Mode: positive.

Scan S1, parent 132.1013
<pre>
58.0648;5 = C3H8N+ loss of C3H6O2
69.0695;19 = C5H9+ loss of CH5NO2
86.0960;100 = C5H12N+ loss of CH2O2
</pre>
Likely formula C6H13NO2 ([M+H]+, ion C6H14NO2+). Estimated probability 0.99. It comes off at 507 s. Collision energy 35.
Candidates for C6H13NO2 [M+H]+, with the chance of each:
- Isoleucine, CCC(C)C(N)C(=O)O 36%
- not listed 64%

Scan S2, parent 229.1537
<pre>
58.0648;4 = C3H8N+
60.0804;7 = C3H10N+
70.0647;38 = C4H8N+
79.0457;2
114.0545;5 = C5H8NO2+
124.0750;4 = C7H10NO+
142.0856;33 = C7H12NO2+ loss of C4H9NO
229.1538;100 = precursor
</pre>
Composition C11H21N2O3+; not identified further. Estimated probability 0.99. It comes off at 507 s. Collision energy 35.

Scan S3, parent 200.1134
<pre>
57.0696;13 = C4H9+
60.0553;6
70.0648;52 = C4H8N+
71.0853;4
98.0596;36 = C5H8NO+
99.0184;40 = C3H3N2O2+
112.0864;8 = C5H10N3+ loss of C2H4N2O2
113.0705;7 = C5H9N2O+ loss of C2H5N3O
115.0861;5 = C5H11N2O+ loss of C2H3N3O
141.0652;100 = C6H9N2O2+ loss of CH5N3
158.0917;5 = C6H12N3O2+ loss of CH2N2
183.0869;33 = C7H11N4O2+ loss of NH3
200.1135;65 = precursor
</pre>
Likely formula C7H13N5O2 ([M+H]+, ion C7H14N5O2+). Estimated probability 0.86. It comes off at 508 s. Collision energy 35.
Candidates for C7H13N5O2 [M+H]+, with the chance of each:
- 2-[3-(2,5-dioxoimidazolidin-4-yl)propyl]guanidine, NC(N)=NCCCC1NC(=O)NC1=O 18%
- 2-[(1S)-1-(2,5-dioxoimidazolidin-4-yl)propyl]guanidine, CCC(N=C(N)N)C1NC(=O)NC1=O 7%
- not listed 75%

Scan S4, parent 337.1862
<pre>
70.0647;100 = C4H8N+
86.0596;39 = C4H8NO+
114.0546;17 = C5H8NO2+
115.9145;8
123.0214;8
127.0860;72 = C6H11N2O+
142.0493;12 = C6H8NO3+
143.0808;18 = C6H11N2O2+
171.0756;33 = C7H11N2O3+
211.1069;12 = C10H15N2O3+
240.1334;79 = C11H18N3O3+ loss of C5H7NO
268.1282;59 = C12H18N3O4+ loss of C4H7N
287.2963;9
337.1862;54 = precursor
</pre>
Likely formula C16H24N4O4 ([M+H]+, ion C16H25N4O4+). Class: Carboxylic acids and derivatives. Estimated probability 0.97. It comes off at 509 s. Collision energy 35.

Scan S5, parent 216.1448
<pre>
72.0803;70 = C4H10N+
73.0644;28 = C4H9O+
73.1035;11
114.1020;34 = C5H12N3+
128.1176;16 = C6H14N3+ loss of C2H4N2O2
129.1015;56 = C6H13N2O+ loss of C2H5N3O
129.9407;12
148.8642;10
154.0969;16 = C7H12N3O+ loss of CH6N2O
156.1127;12 = C7H14N3O+ loss of CH4N2O
157.0965;39 = C7H13N2O2+ loss of CH5N3
158.0324;10
199.1184;22 = C8H15N4O2+ loss of NH3
216.1446;100 = precursor
</pre>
Composition C8H18N5O2+; not identified further. Estimated probability 1.00. It comes off at 509 s. Collision energy 35.

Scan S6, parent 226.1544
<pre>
62.9979;10
70.0647;42 = C4H8N+
84.0803;18 = C5H10N+
97.0392;26 = C4H5N2O+
116.9714;17
117.9789;11
125.0343;24 = C5H5N2O2+
125.0704;52 = C6H9N2O+
154.0728;14 = C7H10N2O2+•
167.0808;100 = C8H11N2O2+ loss of C3H9N
200.0199;11
209.1028;16
209.1277;89 = C11H17N2O2+ loss of NH3
226.1545;33 = precursor
</pre>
Composition C11H20N3O2+; not identified further. Estimated probability 0.95. It comes off at 509 s. Collision energy 35.

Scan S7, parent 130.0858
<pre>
57.0696;20 = C4H9+ loss of C2H3NO2
70.0648;10 = C4H8N+ loss of C2H4O2
74.0960;15 = C4H12N+ loss of C2O2
82.0648;4 = C5H8N+ loss of CH4O2
84.0803;100 = C5H10N+ loss of CH2O2
88.1117;60
130.0858;19 = precursor
</pre>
Likely formula C6H11NO2 ([M+H]+, ion C6H12NO2+). Estimated probability 0.94. It comes off at 510 s. Collision energy 35.
Candidates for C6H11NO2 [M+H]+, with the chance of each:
- 2-iminohexanoic acid, CCCCC(=N)C(=O)O 4%
- 2-imino-3-methylpentanoic acid, CCC(C)C(=N)C(=O)O 4%
- Pipecolic acid, O=C(O)C1CCCCN1 3%
- not listed 89%

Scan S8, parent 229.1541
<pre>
58.0648;6 = C3H8N+
59.0727;2
60.0804;4 = C3H10N+
70.0647;37 = C4H8N+
96.0803;3 = C6H10N+
98.0596;2 = C5H8NO+
114.0544;4 = C5H8NO2+
124.0749;4 = C7H10NO+
142.0856;38 = C7H12NO2+ loss of C4H9NO
229.1538;100 = precursor
</pre>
Composition C11H21N2O3+; not identified further. Estimated probability 0.99. It comes off at 511 s. Collision energy 35.
Candidates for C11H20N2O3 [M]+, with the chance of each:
- Tmap, CC(C(=O)N1CCCC1C(=O)[O-])[N+](C)(C)C 30%
- not listed 70%

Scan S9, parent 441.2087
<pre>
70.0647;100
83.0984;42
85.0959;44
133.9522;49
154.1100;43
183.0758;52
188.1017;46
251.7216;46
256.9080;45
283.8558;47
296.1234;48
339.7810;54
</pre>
Not annotated. It comes off at 511 s. Collision energy 35.

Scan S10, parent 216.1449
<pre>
60.0552;9
70.0283;8 = C3H4NO+
72.0805;12 = C4H10N+
80.1094;7
86.0596;23 = C4H8NO+
101.8966;8
112.0750;100 = C6H10NO+
128.0812;40 = C5H10N3O+ loss of C3H8N2O
129.1015;15 = C6H13N2O+ loss of C2H5N3O
157.0964;46 = C7H13N2O2+ loss of CH5N3
182.0917;9
216.1445;27 = precursor
</pre>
Likely formula C8H17N5O2 ([M+H]+, ion C8H18N5O2+). Estimated probability 0.96. It comes off at 513 s. Collision energy 35.
Candidates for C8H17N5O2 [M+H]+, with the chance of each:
- CC(NC(=O)CCCN=C(N)N)C(N)=O (in silico) 22%
- not listed 78%

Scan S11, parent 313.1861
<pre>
68.0270;8
68.0363;7
70.0647;100 = C4H8N+
72.0804;30 = C4H10N+
74.0360;7
80.9701;6
86.0595;17 = C4H8NO+
114.1019;17 = C5H12N3+
129.1016;87 = C6H13N2O+
146.0471;6
157.0968;8 = C7H13N2O2+
171.0751;7 = C7H11N2O3+
211.1548;10 = C10H19N4O+
216.1331;22 = C9H18N3O3+ loss of C5H7NO
</pre>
Likely formula C14H24N4O4 ([M+H]+, ion C14H25N4O4+). Estimated probability 0.92. It comes off at 514 s. Collision energy 35.

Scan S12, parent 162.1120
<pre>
52.0611;4
57.0332;9 = C3H5O+
58.0647;4 = C3H8N+
60.0804;41 = C3H10N+
85.0279;29 = C4H5O2+ loss of C3H11NO
102.0908;24 = C5H12NO+ loss of C2H4O2
103.0384;41 = C4H7O3+ loss of C3H9N
120.0106;3
162.1118;100 = precursor
</pre>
Composition C7H16NO3+; not identified further. Estimated probability 1.00. It comes off at 514 s. Collision energy 35.

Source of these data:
Organism or sample type: Homo sapiens
MS platform: Obitrap ID-X Tribrid
Clinical group: deceased body donor
Method: HILIC, positive ESI, metabolomics
Decomposition stage: Skeletonised
Material: tibial bone
Time: 834 days post-mortem
Data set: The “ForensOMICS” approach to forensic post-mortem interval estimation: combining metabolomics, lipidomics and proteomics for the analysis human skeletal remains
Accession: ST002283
